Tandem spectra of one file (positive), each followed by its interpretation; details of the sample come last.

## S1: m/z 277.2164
s (>20%): m/z 67.055 [C5H7+], 79.055 [C6H7+ (C12H22O2 lost)], 81.071 [C6H9+ (C12H20O2 lost)], 93.070 [C7H9+ (C11H20O2 lost)], 95.086 [C7H11+ (C11H18O2 lost)], 107.086 [C8H11+ (C10H18O2 lost)], 121.101 [C9H13+ (C9H16O2 lost)], 135.117 [C10H15+ (C8H14O2 lost)], 149.132 [C11H17+ (C7H12O2 lost)], 277.216 [C18H29O2+ precursor]
m (5-20%): m/z 55.055 [C4H7+], 69.071 [C5H9+], 83.086 [C6H11+ (C12H18O2 lost)], 91.055 [C7H7+ (C11H22O2 lost)], 97.102 [C7H13+ (C11H16O2 lost)], 105.070 [C8H9+ (C10H20O2 lost)], 109.102 [C8H13+ (C10H16O2 lost)], 119.086 [C9H11+ (C9H18O2 lost)], 133.102 [C10H13+ (C8H16O2 lost)], 163.148 [C12H19+ (C6H10O2 lost)]
w (<5%): m/z 95.050 [C6H7O+ (C12H22O lost)], 117.070 [C9H9+ (C9H20O2 lost)], 147.117 [C11H15+ (C7H14O2 lost)], 159.117 [C12H15+ (C6H14O2 lost)], 161.132 [C12H17+ (C6H12O2 lost)], 171.117, 185.133
Interpretation: Composition C18H29O2+; not identified further. Confidence 1.00. Observed at 247 s.

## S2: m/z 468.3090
s (>20%): m/z 86.097 [C5H12N+], 104.108 [C5H14NO+], 184.073 [C5H15NO4P+], 468.307 [C22H47NO7P+ precursor]
m (5-20%): m/z 60.082 [C3H10N+], 64.958, 125.000 [C2H6O4P+], 168.025, 375.412
w (<5%): m/z 87.045 [C4H7O2+], 286.107, 385.031
Interpretation: Lipid: LPC 14:0 (C22H46NO7P, [M+H]+). Observed at 245 s.

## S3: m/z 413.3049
s (>20%): m/z 213.164 [C16H21+], 413.307 [C27H41O3+ precursor]
m (5-20%): m/z 81.071 [C6H9+], 121.101 [C9H13+], 145.101 [C11H13+], 157.102 [C12H13+], 163.112 [C11H15O+], 171.117 [C13H15+], 211.148 [C16H19+], 229.160 [C16H21O+ (C11H20O2 lost)], 231.175 [C16H23O+ (C11H18O2 lost)], 269.190 [C19H25O+ (C8H16O2 lost)], 395.296 [C27H39O2+ (H2O lost)]
w (<5%): m/z 51.943, 95.086 [C7H11+], 105.071 [C8H9+], 109.101 [C8H13+], 120.161, 125.097 [C8H13O+], 143.085 [C11H11+], 147.117 [C11H15+], 149.096 [C10H13O+], 159.117 [C12H15+], 181.123 [C11H17O2+], 209.133 [C16H17+], 268.926, 272.000, 273.838
Interpretation: Composition C27H41O3+; not identified further. Confidence 0.99. Observed at 145 s.

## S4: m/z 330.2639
s (>20%): m/z 55.055 [C4H7+], 67.055 [C5H7+], 69.071 [C5H9+], 79.055 [C6H7+], 81.071 [C6H9+], 83.050 [C5H7O+], 83.086 [C6H11+], 93.070 [C7H9+], 95.086 [C7H11+], 97.102 [C7H13+], 105.070 [C8H9+], 107.086 [C8H11+], 109.102 [C8H13+], 121.101 [C9H13+], 133.101 [C10H13+ (C8H23NO4 lost)], 139.111 [C9H15O+ (C9H21NO3 lost)], 173.117 [C9H17O3+ (C9H19NO lost)], 237.908, 277.216 [C18H29O2+ (2 H2O + NH3 lost)], 295.227 [C18H31O3+ (H2O + NH3 lost)]
m (5-20%): m/z 91.055 [C7H7+], 95.049 [C6H7O+], 97.065 [C6H9O+], 119.086 [C9H11+], 123.117 [C9H15+], 125.096 [C8H13O+], 147.117 [C11H15+ (C7H21NO4 lost)], 155.107 [C9H15O2+ (C9H21NO2 lost)]
Interpretation: Ion C18H36NO4+, likely [M+NH4]+ of C18H32O4; structure open. Confidence 0.97. Observed at 229 s.

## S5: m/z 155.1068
s (>20%): m/z 67.055 [C5H7+ (C4H8O2 lost)], 72.938, 109.102 [C8H13+ (CH2O2 lost)], 113.964, 131.974
m (5-20%): m/z 55.055 [C4H7+ (C5H8O2 lost)], 59.050 [C3H7O+ (C6H8O lost)], 81.071 [C6H9+ (C3H6O2 lost)], 83.086 [C6H11+ (C3H4O2 lost)], 90.948, 108.959
w (<5%): m/z 91.055 [C7H7+ (C2H8O2 lost)]
Interpretation: Ion C9H15O2+, likely [M+H]+ of C9H14O2; structure open. Confidence 0.91. Observed at 165 s.

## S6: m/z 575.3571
s (>20%): m/z 213.164 [C16H21+], 575.356 [C33H51O8+ precursor]
m (5-20%): m/z 81.070 [C6H9+], 85.029 [C4H5O2+], 95.086 [C7H11+], 121.101 [C9H13+], 131.085 [C10H11+], 135.117 [C10H15+], 157.100 [C12H13+], 163.112 [C11H15O+], 171.116 [C13H15+], 181.122 [C11H17O2+], 211.148 [C16H19+], 251.179 [C19H23+]
w (<5%): m/z 60.032, 69.034 [C4H5O+], 87.045 [C4H7O2+], 90.879, 93.916, 107.086 [C8H11+], 133.101 [C10H13+], 149.094, 157.086 [C8H13O3+], 165.128 [C11H17O+], 254.984, 279.212 [C21H27+], 318.169, 395.293
Interpretation: Composition C33H51O8+; not identified further. Confidence 0.93. Observed at 149 s.
Ranked candidates: floribundasaponin A, CC1CCC2(OC1)OC1CC3C4CC=C5CC(OC6OC(CO)C(O)C(O)C6O)CCC5(C)C4CCC3(C)C1(O)C2C as [M+H-H2O]+, p=0.07 | CC1=C(CCC(C)COC2OC(CO)C(O)C(O)C2O)OC2CC3C4CCC5=CC(=O)CCC5(C)C4CCC3(C)C12 as [M+H]+, p=0.03 | CC1CCC2(OC1)OC1C=C3C4CC=C5CC(OC6OC(CO)C(O)C(O)C6O)CCC5(C)C4CCC3(C)C1C2C as [M+H]+ (in silico), p=0.03 | not listed, p=0.87

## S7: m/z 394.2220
s (>20%): m/z 135.080 [C9H11O+], 209.117 [C12H17O3+ from *C(C)(C)c1ccc(OCC(O)CO)cc1]
m (5-20%): m/z 107.049 [C7H7O+], 377.196 [C21H29O6+ (NH3 lost)]
Interpretation: C21H28O6, seen as [M+NH4]+; assigned to Bisphenol A bis(2,3-dihydroxypropyl) ether, CC(C)(c1ccc(OCC(O)CO)cc1)c1ccc(OCC(O)CO)cc1. Class: Benzene and substituted derivatives. Confidence 0.93. Observed at 150 s.
Ranked candidates for C21H28O6 [M+NH4]+: Bisphenol A bis(2,3-dihydroxypropyl) ether, CC(C)(c1ccc(OCC(O)CO)cc1)c1ccc(OCC(O)CO)cc1, p=0.93 | not listed, p=0.07

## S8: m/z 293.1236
s (>20%): m/z 71.050 [C4H7O+], 83.050 [C5H7O+], 85.029 [C4H5O2+], 107.086 [C8H11+ (C4H10O8 lost)], 111.044 [C6H7O2+ (C6H14O6 lost)], 129.055 [C6H9O3+ (C6H12O5 lost)], 153.055 [C8H9O3+ (C4H12O5 lost)], 275.200
m (5-20%): m/z 55.055 [C4H7+], 57.034 [C3H5O+], 67.055 [C5H7+], 69.034 [C4H5O+], 75.045 [C3H7O2+], 79.055 [C6H7+], 81.071 [C6H9+], 83.086 [C6H11+], 91.055 [C7H7+], 93.070 [C7H9+], 95.050 [C6H7O+ (C6H14O7 lost)], 95.086 [C7H11+ (C5H10O8 lost)], 97.102 [C7H13+ (C5H8O8 lost)], 105.070 [C8H9+ (C4H12O8 lost)], 125.096 [C8H13O+ (C4H8O7 lost)], 133.101 [C10H13+ (C2H8O8 lost)], 147.065 [C6H11O4+ (C6H10O4 lost)], 171.066 [C8H11O4+ (C4H10O4 lost)], 189.112 [C9H17O4+ (C3H4O4 lost)], 239.092 [C12H15O5+ (3 H2O lost)]
Interpretation: Composition C12H21O8+; not identified further. Confidence 0.99. Observed at 152 s.

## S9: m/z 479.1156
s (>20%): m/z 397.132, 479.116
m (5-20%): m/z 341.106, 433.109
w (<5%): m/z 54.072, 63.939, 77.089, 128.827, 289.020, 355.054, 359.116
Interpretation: No annotation. Observed at 190 s.

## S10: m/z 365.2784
s (>20%): m/z 126.053 [C4H9NNaO2+], 240.232 [C15H30NO+ (C4H8NNaO2 lost)], 262.214 [C15H29NNaO+ (C4H9NO2 lost)], 307.273 [C17H36N2NaO+ (C2H2O2 lost)], 365.278 [C19H38N2NaO3+ precursor]
m (5-20%): m/z 344.753
w (<5%): m/z 89.868, 202.955, 237.039, 241.173, 266.743
Interpretation: Lauramidopropyl betaine, CCCCCCCCCCCC(=O)NCCC[N+](C)(C)CC(=O)[O-] or a close isomer (C19H38N2O3, [M+Na]+). Confidence 0.92. Observed at 200 s.
Ranked candidates for C19H38N2O3 [M+Na]+: Lauramidopropyl betaine, CCCCCCCCCCCC(=O)NCCC[N+](C)(C)CC(=O)[O-], p=0.92 | not listed, p=0.08

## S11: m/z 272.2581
s (>20%): m/z 100.076 [C5H10NO+ (C11H24O lost)], 254.247 [C16H32NO+ (H2O lost)], 272.258 [C16H34NO2+ precursor]
m (5-20%): m/z 57.071 [C4H9+], 86.061 [C4H8NO+ (C12H26O lost)]
w (<5%): m/z 58.066 [C3H8N+]
Interpretation: Ion C16H34NO2+, likely [M+H]+ of C16H33NO2; structure open. Confidence 0.79. Observed at 209 s.
Ranked candidates for C16H33NO2 [M+H]+: CCCCCCCCCCCCN1CCOC(O)C1 (in silico), p=0.11 | not listed, p=0.89

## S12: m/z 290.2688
s (>20%): m/z 88.076 [C4H10NO+], 242.247 [C15H32NO+ (CH4O2 lost)], 290.269 [C16H36NO3+ precursor]
m (5-20%): m/z 56.050 [C3H6N+], 57.071 [C4H9+], 58.066 [C3H8N+], 74.061 [C3H8NO+], 118.087 [C5H12NO2+ (C11H24O lost)], 122.081 [C4H12NO3+ (C12H24 lost)]
w (<5%): m/z 60.045 [C2H6NO+], 71.086 [C5H11+]
Interpretation: Composition C16H36NO3+; not identified further. Confidence 0.99. Observed at 205 s.

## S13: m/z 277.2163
s (>20%): m/z 67.055 [C5H7+], 79.055 [C6H7+ (C12H22O2 lost)], 81.071 [C6H9+ (C12H20O2 lost)], 93.071 [C7H9+ (C11H20O2 lost)], 107.086 [C8H11+ (C10H18O2 lost)], 121.102 [C9H13+ (C9H16O2 lost)], 277.217 [C18H29O2+ precursor]
m (5-20%): m/z 55.055 [C4H7+], 69.071 [C5H9+], 71.087 [C5H11+], 81.034 [C5H5O+ (C13H24O lost)], 83.086 [C6H11+ (C12H18O2 lost)], 91.055 [C7H7+ (C11H22O2 lost)], 95.050 [C6H7O+ (C12H22O lost)], 95.086 [C7H11+ (C11H18O2 lost)], 97.102 [C7H13+ (C11H16O2 lost)], 99.081 [C6H11O+ (C12H18O lost)], 105.070 [C8H9+ (C10H20O2 lost)], 109.102 [C8H13+ (C10H16O2 lost)], 119.086 [C9H11+ (C9H18O2 lost)], 133.101 [C10H13+ (C8H16O2 lost)], 135.117 [C10H15+ (C8H14O2 lost)], 147.117 [C11H15+ (C7H14O2 lost)], 149.132 [C11H17+ (C7H12O2 lost)], 151.112 [C10H15O+ (C8H14O lost)], 161.133 [C12H17+ (C6H12O2 lost)], 241.196 [C18H25+ (2 H2O lost)], 259.206 [C18H27O+ (H2O lost)]
Interpretation: Composition C18H29O2+; not identified further. Confidence 1.00. Observed at 165 s.

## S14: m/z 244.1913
s (>20%): m/z 180.175 [C12H22N+ (CH2O2 + H2O lost)], 226.180 [C13H24NO2+ (H2O lost)]
m (5-20%): m/z 57.071 [C4H9+ (C9H17NO3 lost)], 67.055 [C5H7+ (C8H19NO3 lost)], 81.071 [C6H9+ (C7H17NO3 lost)], 83.086 [C6H11+ (C7H15NO3 lost)], 93.070 [C7H9+ (C6H17NO3 lost)], 95.086 [C7H11+ (C6H15NO3 lost)], 97.102 [C7H13+ (C6H13NO3 lost)], 107.086 [C8H11+ (C5H15NO3 lost)], 110.097 [C7H12N+ (C6H14O3 lost)], 111.081 [C7H11O+ (C6H15NO2 lost)], 163.148 [C12H19+ (CH7NO3 lost)], 170.097, 181.160 [C12H21O+ (CH5NO2 lost)], 198.092, 198.185 [C12H24NO+ (CH2O2 lost)]
w (<5%): m/z 55.055 [C4H7+ (C9H19NO3 lost)], 69.071 [C5H9+ (C8H17NO3 lost)], 121.102 [C9H13+ (C4H13NO3 lost)], 138.128 [C9H16N+ (C4H10O3 lost)]
Interpretation: Ion C13H26NO3+, likely [M+H]+ of C13H25NO3; structure open. Confidence 0.96. Observed at 157 s.
Ranked candidates for C13H25NO3 [M+H]+: 13-amino-13-oxotridecanoic acid, NC(=O)CCCCCCCCCCCC(=O)O (in silico), p=0.21 | not listed, p=0.79

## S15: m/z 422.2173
s (>20%): m/z 103.039 [C4H7O3+], 135.081 [C9H11O+], 209.117 [C12H17O3+], 237.112 [C13H17O4+ (C9H15NO3 lost)]
m (5-20%): m/z 57.034 [C3H5O+], 107.050 [C7H7O+], 173.096 [C12H13O+], 219.102 [C13H15O3+], 387.181 [C22H27O6+ (H2O + NH3 lost)], 422.215 [C22H32NO7+ precursor]
w (<5%): m/z 191.106 [C12H15O2+]
Interpretation: Ion C22H32NO7+, likely [M+NH4]+ of C22H28O7; structure open. Confidence 0.99. Observed at 167 s.
Ranked candidates for C22H28O7 [M+NH4]+: CC(C)(c1ccc(OCC(O)CO)cc1)c1ccc(OCC(O)COC=O)cc1 (in silico), p=0.19 | CC(C)(c1ccc(OCC(O)CO)cc1)c1ccc(OCC(CO)OC=O)cc1 (in silico), p=0.03 | not listed, p=0.78

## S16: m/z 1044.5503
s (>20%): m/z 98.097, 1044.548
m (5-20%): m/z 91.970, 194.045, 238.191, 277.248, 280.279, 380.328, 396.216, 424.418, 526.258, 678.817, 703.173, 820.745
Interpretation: No confident match or formula. Observed at 151 s.

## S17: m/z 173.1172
s (>20%): m/z 67.055 [C5H7+ (C4H10O3 lost)], 109.102 [C8H13+ (CH2O2 + H2O lost)]
m (5-20%): m/z 55.055 [C4H7+ (C5H10O3 lost)], 59.050 [C3H7O+ (C6H10O2 lost)], 81.071 [C6H9+ (C3H8O3 lost)], 83.086 [C6H11+ (C3H6O3 lost)], 95.086 [C7H11+ (C2H6O3 lost)], 122.019, 150.014, 173.117 [C9H17O3+ precursor]
w (<5%): m/z 119.086 [C9H11+ (3 H2O lost)]
Interpretation: Composition C9H17O3+; not identified further. Confidence 1.00. Observed at 165 s.

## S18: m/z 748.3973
s (>20%): m/z 85.029 [C4H5O2+], 97.029 [C5H5O2+], 127.039 [C6H7O3+], 145.050 [C6H9O4+], 191.180 [C14H23+], 209.190 [C14H25O+], 227.201 [C14H27O2+], 325.113 [C12H21O10+]
m (5-20%): m/z 61.029 [C2H5O2+], 69.034 [C4H5O+], 91.040 [C3H7O3+], 109.029 [C6H5O2+], 135.117 [C10H15+], 163.060 [C6H11O5+], 245.211 [C14H29O3+]
w (<5%): m/z 57.071 [C4H9+], 69.071 [C5H9+], 71.086 [C5H11+], 109.101 [C8H13+], 121.102 [C9H13+]
Interpretation: Ion C32H62NO18+, likely [M+NH4]+ of C32H58O18; structure open. Confidence 0.93. Observed at 144 s.

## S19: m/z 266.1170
s (>20%): m/z 104.050 [C7H6N+ (C10H10O2 lost)], 115.054 [C9H7+ (C8H9NO2 lost)], 206.096 [C15H12N+ (C2H4O2 lost)], 234.091 [C16H12NO+ (CH4O lost)], 266.117 [C17H16NO2+ precursor]
m (5-20%): m/z 123.044 [C7H7O2+ (C10H9N lost)], 129.138, 131.049 [C9H7O+ (C8H9NO lost)]
w (<5%): m/z 95.049 [C6H7O+ (C11H9NO lost)], 222.112
Interpretation: Composition C17H16NO2+; not identified further. Confidence 1.00. Observed at 171 s.

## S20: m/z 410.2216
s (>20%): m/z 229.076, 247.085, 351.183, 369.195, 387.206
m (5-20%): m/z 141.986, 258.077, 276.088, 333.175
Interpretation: No annotation. Observed at 180 s.

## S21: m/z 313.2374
s (>20%): m/z 55.019 [C3H3O+], 55.055 [C4H7+], 67.055 [C5H7+], 69.071 [C5H9+], 81.071 [C6H9+], 83.086 [C6H11+], 84.960, 93.070 [C7H9+], 95.086 [C7H11+], 97.102 [C7H13+], 107.086 [C8H11+], 109.102 [C8H13+], 121.101 [C9H13+ (C9H20O4 lost)], 137.096 [C9H13O+ (C9H20O3 lost)], 139.112 [C9H15O+ (C9H18O3 lost)], 173.117 [C9H17O3+ (C9H16O lost)], 192.911, 210.921, 248.901, 266.911, 277.216 [C18H29O2+ (2 H2O lost)], 295.227 [C18H31O3+ (H2O lost)]
m (5-20%): m/z 79.055 [C6H7+], 91.055 [C7H7+], 119.086 [C9H11+ (C9H22O4 lost)], 123.081 [C8H11O+ (C10H22O3 lost)], 125.097 [C8H13O+ (C10H20O3 lost)], 249.220 [C17H29O+ (CH2O2 + H2O lost)]
Interpretation: Composition C18H33O4+; not identified further. Confidence 1.00. Observed at 180 s.

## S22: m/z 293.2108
s (>20%): m/z 57.034 [C3H5O+], 67.055 [C5H7+], 69.071 [C5H9+], 71.050 [C4H7O+], 79.055 [C6H7+], 81.070 [C6H9+], 83.086 [C6H11+], 85.029 [C4H5O2+], 91.055 [C7H7+], 93.070 [C7H9+], 95.049 [C6H7O+ (C12H22O2 lost)], 95.086 [C7H11+ (C11H18O3 lost)], 105.070 [C8H9+ (C10H20O3 lost)], 107.086 [C8H11+ (C10H18O3 lost)], 109.065 [C7H9O+ (C11H20O2 lost)], 119.086 [C9H11+ (C9H18O3 lost)], 121.101 [C9H13+ (C9H16O3 lost)], 131.085 [C10H11+ (C8H18O3 lost)], 133.101 [C10H13+ (C8H16O3 lost)], 137.096 [C9H13O+ (C9H16O2 lost)], 145.101 [C11H13+ (C7H16O3 lost)], 147.117 [C11H15+ (C7H14O3 lost)], 151.112 [C10H15O+ (C8H14O2 lost)], 161.132 [C12H17+ (C6H12O3 lost)], 163.111 [C11H15O+ (C7H14O2 lost)], 275.200 [C18H27O2+ (H2O lost)], 293.211 [C18H29O3+ precursor]
m (5-20%): m/z 101.060 [C5H9O2+ (C13H20O lost)]
Interpretation: Composition C18H29O3+; not identified further. Class: Fatty Acyls. Confidence 1.00. Observed at 216 s.

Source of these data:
Source: Solanum tuberosum
MS platform: Orbitrap
Sample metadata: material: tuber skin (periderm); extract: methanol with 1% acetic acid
